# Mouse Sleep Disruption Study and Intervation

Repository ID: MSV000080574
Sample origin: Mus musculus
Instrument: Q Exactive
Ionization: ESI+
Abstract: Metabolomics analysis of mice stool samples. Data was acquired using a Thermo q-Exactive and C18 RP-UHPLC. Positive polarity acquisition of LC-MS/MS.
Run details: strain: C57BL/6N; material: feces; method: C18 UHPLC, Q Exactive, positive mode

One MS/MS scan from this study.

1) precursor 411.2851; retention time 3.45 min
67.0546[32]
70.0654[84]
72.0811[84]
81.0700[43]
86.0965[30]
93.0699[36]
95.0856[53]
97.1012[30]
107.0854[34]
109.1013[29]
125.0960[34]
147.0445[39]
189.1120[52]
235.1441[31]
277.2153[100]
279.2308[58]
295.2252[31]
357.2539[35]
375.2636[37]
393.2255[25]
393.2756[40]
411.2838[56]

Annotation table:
1 (411.2851): Best formula C22H38N2O5 as [M+H]+; not identified further.
Fragment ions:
- 67.0546 C5H7+
- 70.0654 C4H8N+
- 72.0811 C4H10N+
- 81.0700 C6H9+
- 86.0965 C5H12N+
- 93.0699 C7H9+
- 95.0856 C7H11+
- 97.1012 C7H13+
- 107.0854 C8H11+
- 109.1013 C8H13+
- 125.0960 C8H13O+
- 147.0445 C9H7O2+
- 189.1120 C9H17O4+
- 235.1441 C13H19N2O2+
- 277.2153 C18H29O2+
- 279.2308 C18H31O2+
- 295.2252 C18H31O3+
- 357.2539 C22H33N2O2+ loss of 3 H2O
- 375.2636 C22H35N2O3+ loss of 2 H2O
- 393.2756 C22H37N2O4+ loss of H2O
- 411.2838 C22H39N2O5+ precursor
